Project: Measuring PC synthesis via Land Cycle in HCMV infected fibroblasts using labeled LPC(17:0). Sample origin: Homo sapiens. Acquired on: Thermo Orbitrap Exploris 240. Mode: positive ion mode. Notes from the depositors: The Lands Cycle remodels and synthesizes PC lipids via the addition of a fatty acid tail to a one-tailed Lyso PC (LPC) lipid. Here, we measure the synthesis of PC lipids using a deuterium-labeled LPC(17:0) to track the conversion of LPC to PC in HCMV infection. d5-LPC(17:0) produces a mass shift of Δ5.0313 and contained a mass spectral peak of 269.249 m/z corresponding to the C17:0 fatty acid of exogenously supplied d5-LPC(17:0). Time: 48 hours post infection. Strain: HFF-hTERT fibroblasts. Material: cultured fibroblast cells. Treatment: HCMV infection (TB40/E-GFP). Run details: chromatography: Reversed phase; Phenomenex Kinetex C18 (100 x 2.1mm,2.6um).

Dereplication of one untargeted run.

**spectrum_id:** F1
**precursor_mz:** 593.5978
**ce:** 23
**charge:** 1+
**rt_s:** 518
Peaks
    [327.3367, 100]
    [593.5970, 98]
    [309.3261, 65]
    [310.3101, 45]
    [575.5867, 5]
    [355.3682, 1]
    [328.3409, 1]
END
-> The ion is C38H77N2O2+. Likely class: Fatty Acyls.
Peak formulas, by exact mass: 309.3261 C20H41N2+; 310.3101 C20H40NO+; 327.3367 C20H43N2O+; 575.5867 C38H75N2O+ (loss of H2O); 593.5970 C38H77N2O2+ precursor

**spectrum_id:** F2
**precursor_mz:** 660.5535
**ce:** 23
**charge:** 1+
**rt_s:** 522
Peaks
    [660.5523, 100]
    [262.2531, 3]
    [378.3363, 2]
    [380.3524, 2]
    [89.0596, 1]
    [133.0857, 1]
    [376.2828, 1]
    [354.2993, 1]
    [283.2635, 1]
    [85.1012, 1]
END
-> The ion is C39H75NNaO5+. This ion alone may not settle the call.
Peak formulas, by exact mass: 85.1012 C6H13+; 262.2531 C18H32N+; 283.2635 C18H35O2+; 354.2993 C21H40NO3+; 376.2828 C21H39NNaO3+; 378.3363 C24H44NO2+; 380.3524 C24H46NO2+; 660.5523 C39H75NNaO5+ precursor

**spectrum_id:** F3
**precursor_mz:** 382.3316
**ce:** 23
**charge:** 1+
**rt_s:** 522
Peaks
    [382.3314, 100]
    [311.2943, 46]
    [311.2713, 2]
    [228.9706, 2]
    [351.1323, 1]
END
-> The ion is C23H44NO3+.
Ranked candidates for C23H40O3 [M+NH4]+: 24-Nor-5beta-cholane-3alpha,7alpha,12alpha-triol, CCC(C)C1CCC2C3C(O)CC4CC(O)CCC4(C)C3CC(O)C12C, p=15%; 24-Nor-5beta-cholane-3alpha,7alpha,23-triol, CC(CCO)C1CCC2C3C(O)CC4CC(O)CCC4(C)C3CCC12C, p=3%; other, p=82%
Peak formulas, by exact mass: 311.2943 C20H39O2+ (loss of C3H5NO); 382.3314 C23H44NO3+ precursor

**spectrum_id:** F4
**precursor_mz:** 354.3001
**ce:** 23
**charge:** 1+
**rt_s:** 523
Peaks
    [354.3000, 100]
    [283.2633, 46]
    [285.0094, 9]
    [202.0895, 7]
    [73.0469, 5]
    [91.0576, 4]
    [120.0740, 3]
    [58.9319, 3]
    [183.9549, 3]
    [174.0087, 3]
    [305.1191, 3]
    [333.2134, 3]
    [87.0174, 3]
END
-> The ion is C21H40NO3+.
Peak formulas, by exact mass: 283.2633 C18H35O2+ (loss of C3H5NO); 354.3000 C21H40NO3+ precursor

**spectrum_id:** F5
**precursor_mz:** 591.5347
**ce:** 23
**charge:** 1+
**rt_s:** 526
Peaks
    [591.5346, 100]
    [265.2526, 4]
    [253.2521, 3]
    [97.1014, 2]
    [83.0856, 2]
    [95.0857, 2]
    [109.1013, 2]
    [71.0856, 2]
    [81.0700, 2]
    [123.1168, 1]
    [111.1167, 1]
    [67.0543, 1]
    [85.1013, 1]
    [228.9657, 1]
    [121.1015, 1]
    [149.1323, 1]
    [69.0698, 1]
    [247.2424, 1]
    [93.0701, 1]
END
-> C38H71O4+; most likely C38H72O5 as [M+H-H2O]+. No structure assigned. Likely class: Glycerolipids.
Peak formulas, by exact mass: 67.0543 C5H7+; 69.0698 C5H9+; 71.0856 C5H11+; 81.0700 C6H9+; 83.0856 C6H11+; 85.1013 C6H13+; 93.0701 C7H9+; 95.0857 C7H11+; 97.1014 C7H13+; 109.1013 C8H13+; 111.1167 C8H15+; 121.1015 C9H13+; 123.1168 C9H15+; 149.1323 C11H17+; 247.2424 C18H31+; 253.2521 C17H33O+; 265.2526 C18H33O+; 591.5346 C38H71O4+ precursor

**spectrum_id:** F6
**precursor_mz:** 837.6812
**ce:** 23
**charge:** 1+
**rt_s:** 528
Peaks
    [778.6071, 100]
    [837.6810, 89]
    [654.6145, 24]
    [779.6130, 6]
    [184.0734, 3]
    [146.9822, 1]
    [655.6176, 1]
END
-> C47H95N2NaO6P+; most likely C47H95N2O6P as [M+Na]+. No structure assigned. Likely class: Sphingolipids.
Peak formulas, by exact mass: 654.6145 C42H81NNaO2+; 778.6071 C44H86NNaO6P+ (loss of C3H9N); 837.6810 C47H95N2NaO6P+ precursor

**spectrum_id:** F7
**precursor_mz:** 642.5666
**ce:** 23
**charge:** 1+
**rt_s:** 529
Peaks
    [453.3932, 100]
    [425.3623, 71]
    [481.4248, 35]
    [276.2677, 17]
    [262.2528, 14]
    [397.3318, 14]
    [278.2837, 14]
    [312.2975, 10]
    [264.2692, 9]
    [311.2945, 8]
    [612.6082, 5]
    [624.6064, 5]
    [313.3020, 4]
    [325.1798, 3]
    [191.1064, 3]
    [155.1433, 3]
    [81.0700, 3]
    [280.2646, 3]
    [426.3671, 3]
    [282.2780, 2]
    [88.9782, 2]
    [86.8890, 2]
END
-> Ion formula probably C38H76NO6+.
Peak formulas, by exact mass: 262.2528 C18H32N+; 264.2692 C18H34N+; 276.2677 C19H34N+; 278.2837 C19H36N+; 311.2945 C20H39O2+; 397.3318 C24H45O4+; 425.3623 C26H49O4+; 453.3932 C28H53O4+; 481.4248 C30H57O4+

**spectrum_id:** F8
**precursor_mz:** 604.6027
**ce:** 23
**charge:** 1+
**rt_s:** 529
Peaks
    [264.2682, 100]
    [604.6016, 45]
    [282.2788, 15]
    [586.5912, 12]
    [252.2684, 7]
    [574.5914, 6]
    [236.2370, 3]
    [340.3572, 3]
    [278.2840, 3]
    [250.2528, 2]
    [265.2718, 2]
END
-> The ion is C40H78NO2+. Likely class: Sphingolipids.
Peak formulas, by exact mass: 252.2684 C17H34N+; 264.2682 C18H34N+; 282.2788 C18H36NO+; 574.5914 C39H76NO+ (loss of CH2O); 586.5912 C40H76NO+ (loss of H2O); 604.6016 C40H78NO2+ precursor

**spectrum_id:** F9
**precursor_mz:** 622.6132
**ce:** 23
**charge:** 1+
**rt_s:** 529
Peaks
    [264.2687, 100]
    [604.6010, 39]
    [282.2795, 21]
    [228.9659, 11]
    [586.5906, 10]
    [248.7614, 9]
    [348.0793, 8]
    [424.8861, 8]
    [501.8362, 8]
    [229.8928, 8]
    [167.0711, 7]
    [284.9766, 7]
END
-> ceramide; Cer 18:1;O2/22:0; C40H79NO3; [M+H]+. Double-bond positions are not determined.
Peak formulas, by exact mass: 264.2687 C18H34N+; 282.2795 C18H36NO+; 586.5906 C40H76NO+ (loss of 2 H2O); 604.6010 C40H78NO2+ (loss of H2O)

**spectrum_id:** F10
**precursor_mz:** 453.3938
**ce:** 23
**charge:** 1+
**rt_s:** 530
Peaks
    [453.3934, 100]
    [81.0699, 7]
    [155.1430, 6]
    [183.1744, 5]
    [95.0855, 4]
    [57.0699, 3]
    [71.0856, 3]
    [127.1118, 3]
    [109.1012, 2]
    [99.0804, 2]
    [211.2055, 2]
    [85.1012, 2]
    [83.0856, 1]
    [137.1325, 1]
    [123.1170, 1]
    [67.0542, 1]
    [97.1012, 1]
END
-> The ion is C28H53O4+.
Peak formulas, by exact mass: 57.0699 C4H9+; 67.0542 C5H7+; 71.0856 C5H11+; 81.0699 C6H9+; 83.0856 C6H11+; 85.1012 C6H13+; 95.0855 C7H11+; 97.1012 C7H13+; 99.0804 C6H11O+; 109.1012 C8H13+; 123.1170 C9H15+; 127.1118 C8H15O+; 137.1325 C10H17+; 155.1430 C10H19O+; 183.1744 C12H23O+; 211.2055 C14H27O+; 453.3934 C28H53O4+ precursor

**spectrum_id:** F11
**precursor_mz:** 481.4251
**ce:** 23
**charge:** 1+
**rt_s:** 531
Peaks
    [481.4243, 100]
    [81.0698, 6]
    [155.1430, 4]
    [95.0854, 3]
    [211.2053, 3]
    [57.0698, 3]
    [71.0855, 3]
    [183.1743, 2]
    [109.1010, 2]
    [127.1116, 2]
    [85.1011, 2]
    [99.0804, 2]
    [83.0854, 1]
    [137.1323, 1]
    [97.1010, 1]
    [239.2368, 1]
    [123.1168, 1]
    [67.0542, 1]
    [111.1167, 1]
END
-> The ion is C30H57O4+. Likely class: Glycerolipids.
Peak formulas, by exact mass: 57.0698 C4H9+; 67.0542 C5H7+; 71.0855 C5H11+; 81.0698 C6H9+; 83.0854 C6H11+; 85.1011 C6H13+; 95.0854 C7H11+; 97.1010 C7H13+; 99.0804 C6H11O+; 109.1010 C8H13+; 111.1167 C8H15+; 123.1168 C9H15+; 127.1116 C8H15O+; 137.1323 C10H17+; 155.1430 C10H19O+; 183.1743 C12H23O+; 211.2053 C14H27O+; 239.2368 C16H31O+; 481.4243 C30H57O4+ precursor

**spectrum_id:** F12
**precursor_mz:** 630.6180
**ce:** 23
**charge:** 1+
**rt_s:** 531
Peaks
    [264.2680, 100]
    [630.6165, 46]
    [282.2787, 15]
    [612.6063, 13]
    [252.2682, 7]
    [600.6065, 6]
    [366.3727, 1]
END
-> The ion is C42H80NO2+. Likely class: Sphingolipids.
Peak formulas, by exact mass: 252.2682 C17H34N+; 264.2680 C18H34N+; 282.2787 C18H36NO+; 600.6065 C41H78NO+ (loss of CH2O); 612.6063 C42H78NO+ (loss of H2O); 630.6165 C42H80NO2+ precursor

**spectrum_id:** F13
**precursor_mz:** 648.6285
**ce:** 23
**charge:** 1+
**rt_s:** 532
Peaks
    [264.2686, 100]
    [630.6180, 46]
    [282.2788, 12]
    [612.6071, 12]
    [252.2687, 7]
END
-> ceramide; Cer 18:1;O2/24:1; C42H81NO3; [M+H]+.
Peak formulas, by exact mass: 252.2687 C17H34N+; 264.2686 C18H34N+; 282.2788 C18H36NO+; 612.6071 C42H78NO+ (loss of 2 H2O); 630.6180 C42H80NO2+ (loss of H2O)

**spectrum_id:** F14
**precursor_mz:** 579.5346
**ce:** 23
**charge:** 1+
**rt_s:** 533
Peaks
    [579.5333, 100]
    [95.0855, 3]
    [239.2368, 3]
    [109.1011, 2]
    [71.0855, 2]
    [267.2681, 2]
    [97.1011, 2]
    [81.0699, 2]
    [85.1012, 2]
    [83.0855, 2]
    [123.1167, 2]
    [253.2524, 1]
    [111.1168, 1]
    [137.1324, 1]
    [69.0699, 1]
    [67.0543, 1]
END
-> The ion is C37H71O4+. Likely class: Glycerolipids.
Peak formulas, by exact mass: 67.0543 C5H7+; 69.0699 C5H9+; 71.0855 C5H11+; 81.0699 C6H9+; 83.0855 C6H11+; 85.1012 C6H13+; 95.0855 C7H11+; 97.1011 C7H13+; 109.1011 C8H13+; 111.1168 C8H15+; 123.1167 C9H15+; 137.1324 C10H17+; 239.2368 C16H31O+; 253.2524 C17H33O+; 267.2681 C18H35O+; 579.5333 C37H71O4+ precursor

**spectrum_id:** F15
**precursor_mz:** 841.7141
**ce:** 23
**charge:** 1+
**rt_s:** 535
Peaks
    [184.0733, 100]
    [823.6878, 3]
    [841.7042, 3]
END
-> Lipid SM 44:2;O2 (C49H97N2O6P, [M+H]+); chains and positions are not fixed.
Peak formulas, by exact mass: 184.0733 C5H15NO4P+

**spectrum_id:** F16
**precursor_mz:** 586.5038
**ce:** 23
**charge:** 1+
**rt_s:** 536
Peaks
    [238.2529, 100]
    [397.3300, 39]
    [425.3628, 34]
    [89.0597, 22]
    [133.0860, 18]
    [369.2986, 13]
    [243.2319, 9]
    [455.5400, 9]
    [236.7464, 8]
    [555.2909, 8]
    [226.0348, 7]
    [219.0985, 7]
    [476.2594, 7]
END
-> The ion is C34H68NO6+. Likely class: Glycerolipids.
Peak formulas, by exact mass: 238.2529 C16H32N+; 243.2319 C15H31O2+; 397.3300 C24H45O4+; 425.3628 C26H49O4+

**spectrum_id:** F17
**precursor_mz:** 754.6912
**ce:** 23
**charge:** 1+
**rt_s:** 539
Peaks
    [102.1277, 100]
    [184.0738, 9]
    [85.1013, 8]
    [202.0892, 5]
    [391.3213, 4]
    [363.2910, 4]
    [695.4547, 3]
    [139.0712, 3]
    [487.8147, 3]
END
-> The ion is C46H92NO6+.
Peak formulas, by exact mass: 85.1013 C6H13+

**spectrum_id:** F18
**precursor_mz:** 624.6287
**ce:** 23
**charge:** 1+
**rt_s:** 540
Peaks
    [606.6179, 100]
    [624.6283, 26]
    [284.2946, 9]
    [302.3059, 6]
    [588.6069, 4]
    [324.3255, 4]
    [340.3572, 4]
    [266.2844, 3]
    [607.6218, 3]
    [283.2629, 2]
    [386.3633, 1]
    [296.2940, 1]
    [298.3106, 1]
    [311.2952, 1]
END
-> C40H81NO3, seen as [M+H]+: Cer 40:0;O2. Only the total of carbons and double bonds is known. Compound class: ceramide.
Peak formulas, by exact mass: 266.2844 C18H36N+; 284.2946 C18H38NO+; 302.3059 C18H40NO2+; 340.3572 C22H46NO+; 588.6069 C40H78NO+ (loss of 2 H2O); 606.6179 C40H80NO2+ (loss of H2O); 624.6283 C40H82NO3+ precursor

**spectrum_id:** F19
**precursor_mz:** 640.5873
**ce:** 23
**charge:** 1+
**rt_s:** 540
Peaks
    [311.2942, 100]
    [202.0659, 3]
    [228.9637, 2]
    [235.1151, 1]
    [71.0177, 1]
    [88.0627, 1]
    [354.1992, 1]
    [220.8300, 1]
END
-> The ion is C39H78NO5+.
Peak formulas, by exact mass: 311.2942 C20H39O2+

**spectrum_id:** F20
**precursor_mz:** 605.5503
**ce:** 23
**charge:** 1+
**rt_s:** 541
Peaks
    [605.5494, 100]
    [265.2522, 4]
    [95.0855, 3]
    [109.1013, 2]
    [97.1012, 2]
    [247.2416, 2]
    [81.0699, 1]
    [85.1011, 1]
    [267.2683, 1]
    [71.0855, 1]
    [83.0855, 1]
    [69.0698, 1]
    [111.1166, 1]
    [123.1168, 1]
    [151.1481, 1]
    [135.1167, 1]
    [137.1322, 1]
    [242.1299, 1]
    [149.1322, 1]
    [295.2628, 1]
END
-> C39H73O4+; most likely C39H74O5 as [M+H-H2O]+. No structure assigned. Likely class: Glycerolipids.
Peak formulas, by exact mass: 69.0698 C5H9+; 71.0855 C5H11+; 81.0699 C6H9+; 83.0855 C6H11+; 85.1011 C6H13+; 95.0855 C7H11+; 97.1012 C7H13+; 109.1013 C8H13+; 111.1166 C8H15+; 123.1168 C9H15+; 135.1167 C10H15+; 137.1322 C10H17+; 149.1322 C11H17+; 151.1481 C11H19+; 247.2416 C18H31+; 265.2522 C18H33O+; 267.2683 C18H35O+; 295.2628 C19H35O2+; 605.5494 C39H73O4+ precursor

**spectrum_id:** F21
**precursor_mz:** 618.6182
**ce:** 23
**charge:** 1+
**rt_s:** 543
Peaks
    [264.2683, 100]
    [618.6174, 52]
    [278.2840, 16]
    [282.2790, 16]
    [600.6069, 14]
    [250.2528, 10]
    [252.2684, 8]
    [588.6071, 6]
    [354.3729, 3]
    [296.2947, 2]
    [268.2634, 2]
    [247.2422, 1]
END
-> The ion is C41H80NO2+. Likely class: Sphingolipids.
Peak formulas, by exact mass: 250.2528 C17H32N+; 252.2684 C17H34N+; 264.2683 C18H34N+; 278.2840 C19H36N+; 282.2790 C18H36NO+; 588.6071 C40H78NO+ (loss of CH2O); 600.6069 C41H78NO+ (loss of H2O); 618.6174 C41H80NO2+ precursor

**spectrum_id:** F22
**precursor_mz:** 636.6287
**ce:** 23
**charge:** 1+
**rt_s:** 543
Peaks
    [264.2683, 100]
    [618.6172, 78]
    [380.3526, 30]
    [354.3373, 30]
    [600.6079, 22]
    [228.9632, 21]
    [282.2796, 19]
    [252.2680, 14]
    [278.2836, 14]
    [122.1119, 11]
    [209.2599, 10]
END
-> Fragments are those of a ceramide. Mass fits Cer 18:1;O2/23:0, C41H81NO3, as [M+H]+.
Peak formulas, by exact mass: 252.2680 C17H34N+; 264.2683 C18H34N+; 278.2836 C19H36N+; 282.2796 C18H36NO+; 354.3373 C22H44NO2+; 380.3526 C24H46NO2+; 600.6079 C41H78NO+ (loss of 2 H2O); 618.6172 C41H80NO2+ (loss of H2O)

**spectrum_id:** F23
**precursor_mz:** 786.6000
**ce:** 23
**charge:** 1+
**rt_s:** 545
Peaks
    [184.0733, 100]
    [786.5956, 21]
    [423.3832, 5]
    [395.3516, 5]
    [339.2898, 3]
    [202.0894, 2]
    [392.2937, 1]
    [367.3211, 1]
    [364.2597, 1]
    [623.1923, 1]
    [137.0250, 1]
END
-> PC 36:2, C44H84NO8P, [M+H]+; phosphatidylcholine by its class-specific fragments. Sum composition; the individual chains are not resolved.
Peak formulas, by exact mass: 184.0733 C5H15NO4P+; 395.3516 C25H47O3+; 423.3832 C27H51O3+; 786.5956 C44H85NO8P+ precursor

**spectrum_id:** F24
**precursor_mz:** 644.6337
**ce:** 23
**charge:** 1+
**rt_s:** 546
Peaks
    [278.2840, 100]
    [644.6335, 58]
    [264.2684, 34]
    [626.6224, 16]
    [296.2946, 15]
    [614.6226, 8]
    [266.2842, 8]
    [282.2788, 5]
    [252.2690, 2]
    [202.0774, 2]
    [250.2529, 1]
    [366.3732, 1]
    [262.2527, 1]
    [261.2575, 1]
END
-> ceramide; Cer 43:2;O2; C43H83NO3; [M+H-H2O]+.
Peak formulas, by exact mass: 264.2684 C18H34N+; 266.2842 C18H36N+; 278.2840 C19H36N+; 282.2788 C18H36NO+; 296.2946 C19H38NO+; 614.6226 C42H80NO+ (loss of CH2O); 626.6224 C43H80NO+ (loss of H2O); 644.6335 C43H82NO2+ precursor

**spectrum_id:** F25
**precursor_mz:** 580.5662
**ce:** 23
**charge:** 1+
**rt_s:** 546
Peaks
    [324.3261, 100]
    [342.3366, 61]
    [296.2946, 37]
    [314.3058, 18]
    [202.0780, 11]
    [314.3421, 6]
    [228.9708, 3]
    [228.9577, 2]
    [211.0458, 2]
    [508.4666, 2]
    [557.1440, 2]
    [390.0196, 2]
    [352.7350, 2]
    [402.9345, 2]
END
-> C37H74NO3+; most likely C37H73NO3 as [M+H]+. No structure assigned.
Peak formulas, by exact mass: 296.2946 C19H38NO+; 314.3058 C19H40NO2+; 314.3421 C20H44NO+; 324.3261 C21H42NO+; 342.3366 C21H44NO2+
